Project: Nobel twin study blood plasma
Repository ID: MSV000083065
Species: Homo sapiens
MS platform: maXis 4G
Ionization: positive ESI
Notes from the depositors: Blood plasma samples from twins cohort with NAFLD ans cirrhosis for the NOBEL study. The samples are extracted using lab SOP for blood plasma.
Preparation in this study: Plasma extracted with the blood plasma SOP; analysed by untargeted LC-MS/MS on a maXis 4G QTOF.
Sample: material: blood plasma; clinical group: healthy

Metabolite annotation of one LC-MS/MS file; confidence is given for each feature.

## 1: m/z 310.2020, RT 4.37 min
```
79.0546: 0.025 (C6H7+)
85.0287: 0.476 (C4H5O2+)
86.0324: 0.019
93.0705: 0.029 (C7H9+)
107.0499: 0.016
107.0858: 0.014
121.1021: 0.079 (C9H13+ (loss of C8H15NO4))
149.0977: 0.040
251.1285: 0.129 (C14H19O4+ (loss of C3H9N))
252.1309: 0.024
262.1032: 0.018
310.2026: 1.000 (C17H28NO4+ (precursor))
```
Ion formula C17H28NO4+; adduct and structure open. Class: Fatty Acyls. Estimated probability 1.00.

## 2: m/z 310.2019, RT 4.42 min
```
79.0526: 0.033
83.0497: 0.042 (C5H7O+)
85.0283: 0.833 (C4H5O2+)
88.9504: 0.033
93.0696: 0.029
101.0647: 0.038
107.0493: 0.037 (C7H7O+)
107.0852: 0.031
121.1020: 0.185 (C9H13+ (loss of C8H15NO4))
123.0405: 0.060
125.0951: 0.030
144.1011: 0.144
147.1138: 0.030
149.1020: 0.072
150.0998: 0.030
157.0456: 0.039
159.1194: 0.034
169.1225: 0.039 (C10H17O2+ (loss of C7H11NO2))
175.1537: 0.054
210.8290: 0.048
213.1033: 0.036
219.1783: 0.032
223.9496: 0.032
235.0802: 0.042
236.8750: 0.036
251.1265: 0.078
252.1394: 0.032
253.1501: 0.031
263.2140: 0.037
265.1419: 0.038
267.0526: 0.034
280.0646: 0.035
288.9391: 0.033
291.1967: 0.031
293.2140: 0.040
310.2018: 1.000 (C17H28NO4+ (precursor))
```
Level 3: CAR 10:3 | C17H27NO4 | [M+H]+.

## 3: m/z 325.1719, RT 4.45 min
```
109.0445: 0.219 (C7H6F+ fluorobenzyl)
116.0482: 0.016
156.0815: 0.020
166.0654: 0.042 (C12H8N+ (loss of C8H14FNO))
190.0636: 0.007
202.0789: 0.007
208.0610: 0.008
215.0849: 0.013 (C17H11+ (loss of C3H11FN2O))
220.0677: 0.016
221.0622: 0.036
222.0686: 0.021
227.0732: 0.019
234.0732: 0.064
235.0902: 0.025
236.0859: 0.008
238.0665: 0.011 (C15H9FNO+ (*C1(c2ccc(F)cc2)OCc2cc(C#N)ccc21))
241.0909: 0.011
242.0974: 0.024 (C15H13FNO+ (loss of C5H9N))
246.0695: 0.023
247.0791: 0.065 (C17H10FN+•)
248.0799: 0.014
260.0895: 0.007
262.1028: 0.173 (C18H13FN+ (loss of C2H9NO))
263.1062: 0.032
280.1126: 0.016 (C18H15FNO+ (loss of C2H7N))
307.1609: 0.007 (C20H20FN2+ (loss of H2O))
325.1714: 1.000 (C20H22FN2O+ (precursor))
```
C20H21FN2O, seen as [M+H]+. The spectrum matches Citalopram, CN(C)CCCC1(c2ccc(F)cc2)OCc2cc(C#N)ccc21 (MSI level 2). No standard was run, so an isomer is possible. Class: Benzene and substituted derivatives.

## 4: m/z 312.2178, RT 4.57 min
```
80.9495: 0.027
81.0722: 0.032
82.9453: 0.030
85.0286: 0.353 (C4H5O2+)
86.0320: 0.029
97.0647: 0.075 (C6H9O+)
105.0615: 0.034
107.0835: 0.027
109.0342: 0.025
109.0674: 0.023
109.1030: 0.071
112.0039: 0.023 (C4H2NO3+)
133.1028: 0.089
134.1058: 0.028
144.1033: 0.040
145.1065: 0.048
151.1073: 0.033
165.0559: 0.028
167.0422: 0.027
169.0892: 0.024
183.0469: 0.023
184.1279: 0.030
189.1318: 0.025
207.9453: 0.023
210.9416: 0.027
239.1243: 0.023
243.0973: 0.036
246.9726: 0.028
248.1670: 0.031
253.1447: 0.055 (C14H21O4+ (loss of C3H9N))
257.9962: 0.025
263.9509: 0.029
268.0966: 0.022
279.1175: 0.024
310.1975: 0.026
312.2191: 1.000 (C17H30NO4+ (precursor))
```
Lipid: CAR 10:2 (C17H29NO4, [M+H]+). The chain is known only by its carbons and double bonds.

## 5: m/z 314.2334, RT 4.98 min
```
77.9972: 0.023
83.0857: 0.034 (C6H11+)
85.0287: 0.718 (C4H5O2+)
86.0324: 0.062
98.0592: 0.031 (C5H8NO+)
120.0813: 0.024
135.0345: 0.025
135.1165: 0.056 (C10H15+ (loss of C7H17NO4))
144.1029: 0.124 (C7H14NO2+ (loss of C10H18O2))
153.1254: 0.098
157.0496: 0.047 (C7H9O4+ (loss of C10H23N))
167.0751: 0.029
172.0761: 0.026
172.1489: 0.029
177.1833: 0.024
197.0573: 0.023
205.0772: 0.027
209.1403: 0.022
211.0854: 0.024
211.1430: 0.030
212.2062: 0.023
222.0905: 0.023
225.1470: 0.023
235.1271: 0.023
237.2153: 0.028
248.8899: 0.025
255.1582: 0.290
256.1630: 0.035
260.1226: 0.028
279.1801: 0.027
284.0835: 0.028
292.9109: 0.031
297.1231: 0.049
299.1366: 0.067
303.1830: 0.022
314.2353: 1.000 (C17H32NO4+ (precursor))
```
Lipid: CAR 10:1 (C17H31NO4, [M+H]+).

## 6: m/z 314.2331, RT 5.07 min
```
85.0287: 0.368 (C4H5O2+)
86.0318: 0.022
135.1188: 0.020
144.1005: 0.015
153.1267: 0.014
255.1601: 0.102 (C14H23O4+ (loss of C3H9N))
256.1651: 0.012
314.2333: 1.000 (C17H32NO4+ (precursor))
```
Ion formula C17H32NO4+; adduct and structure open. Class: Fatty Acyls. Estimated probability 1.00.

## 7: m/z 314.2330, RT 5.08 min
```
85.0284: 0.372 (C4H5O2+)
135.1178: 0.019 (C10H15+ (loss of C7H17NO4))
144.1023: 0.033 (C7H14NO2+ (loss of C10H18O2))
255.1599: 0.106 (C14H23O4+ (loss of C3H9N))
256.1643: 0.016
314.2336: 1.000 (C17H32NO4+ (precursor))
```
Lipid: CAR 10:1 (C17H31NO4, [M+H]+). Double-bond position and branching are not determined.

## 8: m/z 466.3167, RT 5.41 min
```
76.0375: 0.037
125.0973: 0.037
145.0989: 0.070
147.1158: 0.040
158.0823: 0.044 (C7H12NO3+)
159.1151: 0.103
169.1000: 0.065
173.1366: 0.036
175.1485: 0.035 (C13H19+)
183.1179: 0.039 (C14H15+)
197.1311: 0.043
199.1493: 0.080 (C15H19+)
200.1528: 0.032
209.1413: 0.102
211.1487: 0.049 (C16H19+)
227.1419: 0.081
228.1456: 0.044
241.1557: 0.035
255.1786: 0.034
255.2112: 0.189
256.2212: 0.048
273.2215: 0.065
274.2226: 0.032
293.2276: 0.036
319.2434: 0.064 (C24H31+ (loss of C2H13NO6))
320.2457: 0.037
337.2528: 0.274 (C24H33O+ (loss of C2H11NO5))
338.2608: 0.052
412.2862: 1.000 (C26H38NO3+ (loss of 3 H2O))
413.2929: 0.249 (C26H39NO3+•)
430.2954: 0.561 (C26H40NO4+ (loss of 2 H2O))
431.2966: 0.177
447.3187: 0.034
448.3040: 0.168
449.3149: 0.039
466.3154: 0.088 (C26H44NO6+ (precursor))
```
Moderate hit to glycocholic acid, CC(CCC(=O)NCC(=O)O)C1CCC2C3C(O)CC4CC(O)CCC4(C)C3CC(O)C12C; C26H43NO6 as [M+H]+. The formula is firmer than the structure. (Lipids and lipid-like molecules / Steroids and steroid derivatives)

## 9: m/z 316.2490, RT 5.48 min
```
85.0287: 0.388 (C4H5O2+)
86.0318: 0.017
144.1021: 0.026 (C7H14NO2+ (loss of C10H20O2))
155.1446: 0.028
257.1768: 0.111
316.2487: 1.000 (C17H34NO4+ (precursor))
```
Lipid: CAR 10:0 (C17H33NO4, [M+H]+). Branching and the place of the chain on the backbone are not determined.

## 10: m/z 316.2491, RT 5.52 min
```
85.0286: 0.276 (C4H5O2+)
86.0321: 0.017
144.1030: 0.014 (C7H14NO2+ (loss of C10H20O2))
155.1431: 0.022 (C10H19O+ (loss of C7H15NO3))
257.1752: 0.105 (C14H25O4+ (loss of C3H9N))
258.1797: 0.018
316.2498: 1.000 (C17H34NO4+ (precursor))
```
Fragments are those of a acylcarnitine. Mass fits CAR 10:0, C17H33NO4, as [M+H]+. The spectrum gives chain length, not branching or attachment site.

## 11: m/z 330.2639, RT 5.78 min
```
85.0278: 0.427 (C4H5O2+)
85.1050: 0.018
86.0322: 0.015
93.0682: 0.015
103.0789: 0.017
113.0645: 0.017
141.1656: 0.014
173.1091: 0.016
201.0794: 0.013
204.1317: 0.014
205.0528: 0.013
271.1038: 0.019
271.1593: 0.018
271.1913: 0.104 (C15H27O4+ (loss of C3H9N))
272.1940: 0.046
275.2032: 0.013
294.2076: 0.013
301.9746: 0.017
312.0985: 0.016
330.2652: 1.000 (C18H36NO4+ (precursor))
```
Ion formula C18H36NO4+; adduct and structure open. Class: Fatty Acyls. Estimated probability 0.94.

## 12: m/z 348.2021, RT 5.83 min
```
113.0601: 1.000 (C6H9O2+)
114.0644: 0.111
149.0980: 0.034
161.1250: 0.040
289.2166: 0.121
290.2182: 0.079
```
Ion formula C16H30NO7+; adduct and structure open. Class: Carboxylic acids and derivatives. Estimated probability 0.92.
